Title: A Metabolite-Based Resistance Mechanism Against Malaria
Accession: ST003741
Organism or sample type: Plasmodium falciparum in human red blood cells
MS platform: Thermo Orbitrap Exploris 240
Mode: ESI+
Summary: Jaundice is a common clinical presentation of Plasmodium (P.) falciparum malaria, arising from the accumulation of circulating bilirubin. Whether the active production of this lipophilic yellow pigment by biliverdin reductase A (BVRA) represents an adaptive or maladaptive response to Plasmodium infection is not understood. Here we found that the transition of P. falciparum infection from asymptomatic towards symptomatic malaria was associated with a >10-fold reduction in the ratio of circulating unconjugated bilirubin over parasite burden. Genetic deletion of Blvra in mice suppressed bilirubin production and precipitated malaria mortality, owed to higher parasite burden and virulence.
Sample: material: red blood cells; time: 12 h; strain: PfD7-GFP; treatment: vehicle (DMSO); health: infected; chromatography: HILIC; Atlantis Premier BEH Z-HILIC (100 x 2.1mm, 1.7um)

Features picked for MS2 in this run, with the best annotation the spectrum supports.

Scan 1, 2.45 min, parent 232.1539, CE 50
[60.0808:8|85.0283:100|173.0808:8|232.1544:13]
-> Lipid: CAR 4:0 (C11H21NO4, [M+H]+).
Peak assignments: 60.0808: C3H10N+ | 85.0283: C4H5O2+ | 173.0808: C8H13O4+ loss of C3H9N | 232.1544: C11H22NO4+ precursor

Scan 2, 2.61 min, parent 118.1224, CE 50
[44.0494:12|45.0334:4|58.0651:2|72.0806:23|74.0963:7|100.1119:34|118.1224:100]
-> [M+H]+, C6H15NO, CCN(CC)CCO, N,N-Diethylethanolamine [level 2].
Peak assignments: 44.0494: C2H6N+ loss of C4H10O | 45.0334: C2H5O+ loss of C4H11N | 72.0806: C4H10N+ loss of C2H6O | 74.0963: C4H12N+ loss of C2H4O | 100.1119: C6H14N+ loss of H2O | 118.1224: C6H16NO+ precursor

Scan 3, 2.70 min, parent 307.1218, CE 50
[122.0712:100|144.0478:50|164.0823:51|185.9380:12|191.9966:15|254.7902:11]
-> C14H19N4O2S+; most likely C14H19N4O2S as [M]+. No structure assigned.
Structure candidates for C14H19N4O2S [M]+, most likely first: CC(=O)Nc1nc(C)ncc1C[n+]1csc(CCO)c1C (in silico) (0.20) | CC(=O)OCCc1sc[n+](Cc2cnc(C)nc2N)c1C (0.09) | CC(=O)Nc1ccc(C[n+]2csc(CCO)c2C)c(N)n1 (0.03) | other (0.68)
Peak assignments: 122.0712: C6H8N3+ | 144.0478: C6H10NOS+ | 164.0823: C8H10N3O+

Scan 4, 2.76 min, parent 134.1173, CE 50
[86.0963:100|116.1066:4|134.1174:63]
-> Composition C6H16NO2+; not identified further.
Peak assignments: 86.0963: C5H12N+ loss of CH4O2 | 116.1066: C6H14NO+ loss of H2O | 134.1174: C6H16NO2+ precursor

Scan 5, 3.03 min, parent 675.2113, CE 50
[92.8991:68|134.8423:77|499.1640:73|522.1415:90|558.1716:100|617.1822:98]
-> Not annotated.

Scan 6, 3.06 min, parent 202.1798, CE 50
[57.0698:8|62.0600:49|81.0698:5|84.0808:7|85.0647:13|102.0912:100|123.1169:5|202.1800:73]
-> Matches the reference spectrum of 4-Hydroxy-1-(2-hydroxyethyl)-2,2,6,6-tetramethylpiperidine. Formula C11H23NO2, ion [M+H]+, structure CC1(C)CC(O)CC(C)(C)N1CCO.
Peak assignments: 57.0698: C4H9+ | 62.0600: C2H8NO+ | 81.0698: C6H9+ | 84.0808: C5H10N+ tetrahydropyridinium (piperidine type) | 85.0647: C5H9O+ | 102.0912: C5H12NO+ | 123.1169: C9H15+ loss of C2H9NO2 | 202.1800: C11H24NO2+ precursor

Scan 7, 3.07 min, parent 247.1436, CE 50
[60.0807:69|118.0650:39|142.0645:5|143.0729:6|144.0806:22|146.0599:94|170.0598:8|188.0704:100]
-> Putatively Hypaphorine (C14H18N2O2, [M+H]+): C[N+](C)(C)C(Cc1c[nH]c2ccccc12)C(=O)[O-].
Peak assignments: 60.0807: C3H10N+ protonated trimethylamine | 118.0650: C8H8N+ (*c1c[nH]c2ccccc12) | 142.0645: C10H8N+ | 144.0806: C10H10N+ | 146.0599: C9H8NO+ | 170.0598: C11H8NO+ loss of C3H11NO | 188.0704: C11H10NO2+ loss of C3H9N

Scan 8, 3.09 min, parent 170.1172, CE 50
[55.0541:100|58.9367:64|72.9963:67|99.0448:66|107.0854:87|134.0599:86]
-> Composition C9H16NO2+; not identified further.
Peak assignments: 55.0541: C4H7+ | 99.0448: C5H7O2+ loss of C4H9N | 107.0854: C8H11+ loss of CH5NO2
